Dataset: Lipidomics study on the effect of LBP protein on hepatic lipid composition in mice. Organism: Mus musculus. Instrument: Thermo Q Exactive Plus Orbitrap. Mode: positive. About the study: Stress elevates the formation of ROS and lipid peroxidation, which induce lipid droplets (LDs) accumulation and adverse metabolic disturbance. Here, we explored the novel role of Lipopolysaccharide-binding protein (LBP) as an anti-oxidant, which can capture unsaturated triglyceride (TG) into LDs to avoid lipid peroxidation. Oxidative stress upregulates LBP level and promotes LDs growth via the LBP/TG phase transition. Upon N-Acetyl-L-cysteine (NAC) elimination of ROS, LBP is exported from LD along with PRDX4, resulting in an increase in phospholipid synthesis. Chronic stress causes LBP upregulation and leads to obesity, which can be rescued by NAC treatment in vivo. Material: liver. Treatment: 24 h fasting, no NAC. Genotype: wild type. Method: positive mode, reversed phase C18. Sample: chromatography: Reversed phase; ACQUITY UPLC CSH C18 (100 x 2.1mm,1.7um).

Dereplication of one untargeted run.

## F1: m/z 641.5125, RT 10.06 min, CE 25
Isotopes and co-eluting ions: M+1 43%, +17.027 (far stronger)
High (above 30% of base peak)	285.221 [C20H29O+]; 287.236; 337.273 [C21H37O3+]; 339.289 [C21H39O3+]; 641.513 [C41H69O5+ (precursor)]
Mid (10-30%)	81.070 [C6H9+]; 95.086 [C7H11+]; 121.101 [C9H13+]; 135.117 [C10H15+]; 187.148 [C14H19+]; 189.163 [C14H21+]; 201.164 [C15H21+]; 203.179 [C15H23+]; 267.210 [C20H27+]; 269.226 [C20H29+]; 359.257; 549.466 [C38H61O2+ (C3H8O3 lost)]; 623.503 [C41H67O4+ (H2O lost)]
Low (below 10%)	109.101 [C8H13+]; 119.086 [C9H11+]; 131.085 [C10H11+]; 133.101 [C10H13+]; 171.116 [C13H15+]; 173.132 [C13H17+]; 175.148 [C13H19+]; 185.132 [C14H17+]; 259.242 [C19H31+]; 361.273 [C23H37O3+]
Identity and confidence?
C41H69O5+; most likely C41H68O5 as [M+H]+. No structure assigned. Estimated probability 0.94.

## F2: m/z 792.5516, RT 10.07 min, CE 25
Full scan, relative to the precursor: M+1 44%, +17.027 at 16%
High (above 30% of base peak)	651.534
Low (below 10%)	81.070 [C6H9+]; 91.055 [C7H7+]; 95.086 [C7H11+]; 341.304 [C21H41O3+]
Best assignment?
[M+H]+ of PE 40:6, C45H78NO8P (rule-based lipid annotation).

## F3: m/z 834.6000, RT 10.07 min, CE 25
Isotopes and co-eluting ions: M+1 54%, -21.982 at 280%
High (above 30% of base peak)	184.073 [C5H15NO4P+]
Low (below 10%)	86.097 [C5H12N+]; 834.600 [C48H85NO8P+ (precursor)]
Identity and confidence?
C48H85NO8P+; most likely C48H84NO8P as [M+H]+. No structure assigned. Likely class: Glycerophospholipids. Estimated probability 1.00.

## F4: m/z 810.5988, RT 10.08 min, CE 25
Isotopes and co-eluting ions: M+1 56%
High (above 30% of base peak)	184.073 [C5H15NO4P+]
Low (below 10%)	86.097 [C5H12N+]; 810.599 [C46H85NO8P+ (precursor)]
Best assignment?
C46H85NO8P+; most likely C46H84NO8P as [M+H]+. No structure assigned. Likely class: Glycerophospholipids. Estimated probability 1.00.

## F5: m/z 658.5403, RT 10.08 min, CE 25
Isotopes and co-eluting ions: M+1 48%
High (above 30% of base peak)	337.273 [C21H37O3+]; 339.289 [C21H39O3+]
Mid (10-30%)	81.070 [C6H9+]; 95.086 [C7H11+]; 203.179 [C15H23+]; 269.225; 287.237 [C20H31O+]; 361.273 [C23H37O3+]
Low (below 10%)	83.086 [C6H11+]; 93.070 [C7H9+]; 97.101 [C7H13+]; 107.086 [C8H11+]; 109.101 [C8H13+]; 119.086 [C9H11+]; 121.101 [C9H13+]; 123.117 [C9H15+]; 131.085 [C10H11+]; 133.101 [C10H13+]; 135.117 [C10H15+]; 147.117 [C11H15+]; 171.116; 173.132 [C13H17+]; 185.132 [C14H17+]; 201.164 [C15H21+]; 267.210 [C20H27+]; 285.220; 359.258 [C23H35O3+]; 623.502 [C41H67O4+ (H2O + NH3 lost)]
Annotation?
Lipid: DG 38:6 (C41H68O5, [M+NH4]+).

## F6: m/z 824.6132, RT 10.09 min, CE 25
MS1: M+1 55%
High (above 30% of base peak)	184.073 [C5H15NO4P+]
Mid (10-30%)	765.482
Low (below 10%)	86.097 [C5H12N+]; 162.955
Identity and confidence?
Composition C47H87NO8P+; not identified further. Likely class: Glycerophospholipids. Estimated probability 0.99.

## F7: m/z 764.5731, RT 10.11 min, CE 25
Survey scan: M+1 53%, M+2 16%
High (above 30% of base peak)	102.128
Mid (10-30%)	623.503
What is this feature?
Unassigned.

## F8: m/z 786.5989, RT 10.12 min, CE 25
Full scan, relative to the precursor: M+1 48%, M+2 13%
High (above 30% of base peak)	184.073 [C5H15NO4P+]
Low (below 10%)	86.097 [C5H12N+]
What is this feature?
Composition C44H85NO8P+; not identified further. Likely class: Glycerophospholipids. Estimated probability 1.00.

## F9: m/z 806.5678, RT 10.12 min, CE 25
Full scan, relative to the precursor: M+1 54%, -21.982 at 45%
High (above 30% of base peak)	184.073 [C5H15NO4P+]
Low (below 10%)	86.097 [C5H12N+]; 806.570 [C46H81NO8P+ (precursor)]
Annotation?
Lipid PC 38:6 (C46H80NO8P, [M+H]+); chains and positions are not fixed. Estimated probability 0.97.

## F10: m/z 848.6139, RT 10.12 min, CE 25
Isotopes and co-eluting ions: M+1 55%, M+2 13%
High (above 30% of base peak)	184.073 [C5H15NO4P+]
Low (below 10%)	86.097 [C5H12N+]; 848.616 [C49H87NO8P+ (precursor)]
What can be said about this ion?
C49H87NO8P+; most likely C49H86NO8P as [M+H]+. No structure assigned. Likely class: Glycerophospholipids. Estimated probability 0.97.

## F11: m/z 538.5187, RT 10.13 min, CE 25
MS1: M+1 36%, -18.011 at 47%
High (above 30% of base peak)	264.268 [C18H34N+]
Mid (10-30%)	252.268 [C17H34N+]; 282.278
Low (below 10%)	520.505
What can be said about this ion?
[M+H]+ of Cer 18:1;O2/16:0, C34H67NO3 (rule-based lipid annotation).

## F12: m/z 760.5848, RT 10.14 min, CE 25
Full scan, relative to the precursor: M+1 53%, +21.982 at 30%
High (above 30% of base peak)	184.073 [C5H15NO4P+]
Low (below 10%)	760.582 [C42H83NO8P+ (precursor)]
What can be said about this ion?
C42H83NO8P+; most likely C42H82NO8P as [M+H]+. No structure assigned. Likely class: Glycerophospholipids. Estimated probability 0.94.

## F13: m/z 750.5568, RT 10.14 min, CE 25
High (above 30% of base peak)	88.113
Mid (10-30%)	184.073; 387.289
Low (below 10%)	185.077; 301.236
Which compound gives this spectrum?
Not annotated.

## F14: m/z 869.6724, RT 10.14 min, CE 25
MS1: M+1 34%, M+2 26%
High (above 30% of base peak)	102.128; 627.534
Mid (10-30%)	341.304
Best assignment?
Unknown.

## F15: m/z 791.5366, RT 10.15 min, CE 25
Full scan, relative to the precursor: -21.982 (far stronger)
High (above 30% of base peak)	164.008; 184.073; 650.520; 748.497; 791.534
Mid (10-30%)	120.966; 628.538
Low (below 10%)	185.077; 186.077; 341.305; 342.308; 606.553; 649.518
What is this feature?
No confident match or formula.

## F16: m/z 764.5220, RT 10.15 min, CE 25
High (above 30% of base peak)	102.128 [C6H16N+]; 623.503
Mid (10-30%)	184.073 [C5H15NO4P+]
Low (below 10%)	81.070 [C6H9+]; 95.086 [C7H11+]; 185.076; 186.078; 387.289 [C25H39O3+]
Best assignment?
Composition C43H75NO8P+; not identified further. Likely class: Glycerophospholipids. Estimated probability 0.99.

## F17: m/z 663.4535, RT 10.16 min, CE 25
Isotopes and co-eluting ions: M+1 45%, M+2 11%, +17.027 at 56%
High (above 30% of base peak)	495.265 [C30H40O4P+]; 551.327 [C34H48O4P+]; 607.390 [C38H56O4P+ (C4H8 lost)]
Mid (10-30%)	439.202 [C26H32O4P+]
Low (below 10%)	663.453 [C42H64O4P+ (precursor)]
What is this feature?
Putatively Tris(2,4-di-tert-butylphenyl)phosphate (C42H63O4P, [M+H]+): CC(C)(C)c1ccc(OP(=O)(Oc2ccc(C(C)(C)C)cc2C(C)(C)C)Oc2ccc(C(C)(C)C)cc2C(C)(C)C)c(C(C)(C)C)c1

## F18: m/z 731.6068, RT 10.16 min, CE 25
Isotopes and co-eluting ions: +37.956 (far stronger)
High (above 30% of base peak)	184.073 [C5H15NO4P+]
Identity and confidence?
sphingomyelin; SM 36:1;O2; C41H83N2O6P; [M+H]+. Sum composition; the individual chains are not resolved.

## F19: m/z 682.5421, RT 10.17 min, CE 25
High (above 30% of base peak)	337.273
Mid (10-30%)	81.070 [C6H9+]; 95.086 [C7H11+]; 339.288; 385.272; 553.335; 609.396; 665.459
Low (below 10%)	79.055 [C6H7+]; 83.086 [C6H11+]; 91.054 [C7H7+]; 93.070 [C7H9+]; 105.070 [C8H9+]; 107.086 [C8H11+]; 109.101 [C8H13+]; 119.085 [C9H11+]; 121.101 [C9H13+]; 131.085 [C10H11+]; 133.101 [C10H13+]; 135.116 [C10H15+]; 147.117 [C11H15+]; 161.132 [C12H17+]; 293.225; 311.237 [C22H31O+]; 496.266; 497.271; 552.328; 647.507 [C43H67O4+ (H2O + NH3 lost)]
Annotation?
Lipid: DG 18:2_22:6 (C43H68O5, [M+NH4]+).

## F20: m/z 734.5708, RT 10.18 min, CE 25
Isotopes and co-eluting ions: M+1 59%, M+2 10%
High (above 30% of base peak)	184.073 [C5H15NO4P+]
Mid (10-30%)	389.304
Low (below 10%)	81.070 [C6H9+]; 93.070 [C7H9+]; 95.086 [C7H11+]; 133.101 [C10H13+]; 385.273
What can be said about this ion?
phosphatidylcholine; PC 32:0; C40H80NO8P; [M+H]+.

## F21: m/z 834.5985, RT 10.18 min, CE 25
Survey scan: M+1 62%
High (above 30% of base peak)	184.073 [C5H15NO4P+]
Low (below 10%)	86.097 [C5H12N+]; 834.599 [C48H85NO8P+ (precursor)]
Best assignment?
C48H85NO8P+; most likely C48H84NO8P as [M+H]+. No structure assigned. Likely class: Glycerophospholipids. Estimated probability 1.00.

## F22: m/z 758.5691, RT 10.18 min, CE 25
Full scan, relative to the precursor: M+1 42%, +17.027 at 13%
High (above 30% of base peak)	184.073 [C5H15NO4P+]
Low (below 10%)	758.568 [C42H81NO8P+ (precursor)]
Identity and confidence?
Lipid PC 34:2 (C42H80NO8P, [M+H]+); chains and positions are not fixed. Estimated probability 0.99.
